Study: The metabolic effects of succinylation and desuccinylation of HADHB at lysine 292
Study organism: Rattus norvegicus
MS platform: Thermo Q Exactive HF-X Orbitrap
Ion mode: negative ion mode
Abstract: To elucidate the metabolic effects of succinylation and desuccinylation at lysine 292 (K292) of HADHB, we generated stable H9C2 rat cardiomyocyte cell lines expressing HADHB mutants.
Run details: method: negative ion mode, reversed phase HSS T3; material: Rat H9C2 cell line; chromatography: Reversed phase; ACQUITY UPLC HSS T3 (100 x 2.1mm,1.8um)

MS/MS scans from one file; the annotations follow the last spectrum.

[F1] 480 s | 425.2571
74.0235; 5.8 / 79.9561; 6.8 / 80.9641; 3.6 <HO3S-> / 83.0494; 2.8 <C5H7O-> / 96.9590; 66.7 <HO4S->
99.9248; 6.2 / 122.9750; 4.9 <C2H3O4S-> / 255.2323; 3.9 / 425.2544; 100.0 <C20H41O7S- (precursor)>
[F2] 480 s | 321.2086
78.9577; 28.5 / 79.9560; 4.4 / 80.9640; 13.9 <HO3S-> / 96.9589; 89.7 <HO4S-> / 209.0940; 4.2
321.2090; 100.0 <C16H33O4S- (precursor)>
[F3] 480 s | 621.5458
78.9578; 15.0 / 79.9562; 5.0 / 80.9641; 14.1 / 96.9589; 5.7 / 99.9249; 17.2
100.9245; 5.2 / 129.0549; 7.2 <C6H9O3-> / 152.9948; 15.3 / 241.0121; 4.7 / 281.2464; 100.0 <C18H33O2->
282.2518; 12.7 / 305.2474; 6.0 <C20H33O2->
[F4] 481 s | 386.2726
57.0336; 4.1 <C3H5O-> / 59.0127; 5.8 <C2H3O2-> / 74.0236; 12.7 <C2H4NO2-> / 79.9560; 14.5 / 80.9640; 24.5 <HO3S->
87.0072; 6.5 <C3H3O3-> / 148.8705; 4.7 / 281.2813; 8.6 / 283.2622; 20.4 <C18H35O2-> / 284.2673; 6.9
308.2940; 100.0 <C20H38NO- (loss of CH2O2S)> / 309.2974; 10.1 / 324.2701; 15.8 <C20H38NS- (loss of CH2O3)>
[F5] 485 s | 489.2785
205.1580; 6.9 <C14H21O-> / 283.1088; 100.0 <C14H20O4P-> / 284.1138; 8.3
[F6] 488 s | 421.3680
80.9641; 2.5 / 96.9588; 0.9 / 141.0913; 1.3 <C8H13O2-> / 153.0902; 1.7 <C9H13O2-> / 165.1275; 0.7 <C11H17O->
265.2521; 1.1 <C18H33O-> / 267.2682; 4.4 <C18H35O-> / 293.2851; 1.0 / 377.3752; 3.8 <C26H49O- (loss of CO2)> / 393.3695; 15.9 <C26H49O2- (loss of CO)>
394.3751; 1.9 / 403.3567; 1.1 <C27H47O2- (loss of H2O)> / 421.3641; 100.0 <C27H49O3- (precursor)>
[F7] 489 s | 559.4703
59.0127; 4.2 <C2H3O2-> / 78.9585; 5.3 / 79.9560; 8.1 / 80.9640; 19.0 / 96.9588; 10.2
255.2318; 89.1 <C16H31O2-> / 256.2378; 7.0 / 281.2460; 100.0 <C18H33O2-> / 282.2517; 13.4 / 283.2674; 4.4
559.4651; 22.9 <C34H64NaO4- (precursor)>
[F8] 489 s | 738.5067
59.0126; 40.9 <C2H3O2-> / 61.9871; 16.8 / 63.9616; 13.6 / 69.0338; 12.9 <C4H5O-> / 78.9576; 100.0 <O3P->
79.9560; 36.7 / 80.9640; 11.5 / 83.0494; 9.1 <C5H7O-> / 96.9588; 26.8 / 99.9248; 13.5
115.0385; 33.3 <C5H7O3-> / 140.0105; 25.3 <C2H7NO4P-> / 152.9946; 15.3 <C3H6O5P-> / 167.1064; 17.4 <C10H15O2-> / 196.0376; 28.2
203.1788; 13.7 <C15H23-> / 239.2380; 21.6 / 255.2320; 37.2 <C16H31O2-> / 257.2267; 19.6 / 281.2464; 9.2 <C18H33O2->
283.2620; 29.8 <C18H35O2-> / 301.0331; 9.8 / 301.2193; 22.8 / 303.2318; 21.7 <C20H31O2-> / 319.2294; 50.7 <C23H29N-•>
325.1823; 9.5 / 418.2705; 8.3 <C21H41NO5P-> / 436.2783; 32.0 <C21H43NO6P->

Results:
F1 (425.2571): Likely formula C20H42O7S ([M-H]-, ion C20H41O7S-). Likely class: Organic sulfuric acids and derivatives. Confidence 0.96.
Candidates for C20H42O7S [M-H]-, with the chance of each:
2-[2-(2-tetradecoxyethoxy)ethoxy]ethyl hydrogen sulfate, CCCCCCCCCCCCCCOCCOCCOCCOS(=O)(=O)O, p=0.51
none of these, p=0.49
F2 (321.2086): Likely formula C16H34O4S ([M-H]-, ion C16H33O4S-).
F3 (621.5458): Likely formula C39H74O5 ([M-H]-, ion C39H73O5-).
F4 (386.2726): Likely formula C21H41NO3S ([M-H]-, ion C21H40NO3S-). Likely class: Carboxylic acids and derivatives. Confidence 0.98.
Candidates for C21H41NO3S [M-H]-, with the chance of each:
2-(octadecanoylamino)-3-sulfanylpropanoic acid, CCCCCCCCCCCCCCCCCC(=O)NC(CS)C(=O)O, p=0.35
none of these, p=0.65
F5 (489.2785): Likely formula C28H43O5P ([M-H]-, ion C28H42O5P-). Confidence 0.92.
Candidates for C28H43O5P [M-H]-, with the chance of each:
CC(C)(C)c1ccc(OP(=O)(O)Oc2ccc(C(C)(C)C)c(O)c2C(C)(C)C)c(C(C)(C)C)c1 (in silico), p=0.06
CC(C)(C)c1ccc(OP(=O)(O)Oc2ccc(C(C)(C)CO)cc2C(C)(C)C)c(C(C)(C)C)c1 (in silico), p=0.04
CC(C)(C)c1ccc(OP(=O)(O)Oc2cc(O)c(C(C)(C)C)cc2C(C)(C)C)c(C(C)(C)C)c1 (in silico), p=0.03
none of these, p=0.87
F6 (421.3680): Ion formula C27H49O3-; adduct and structure open. Confidence 0.94.
F7 (559.4703): Likely formula C34H66O4 ([M+Na-2H]-, ion C34H64NaO4-). Another ion of the same compound would help confirm this. Confidence 0.91.
F8 (738.5067): Lipid: PE 16:0_20:4 (C41H74NO8P, [M-H]-).
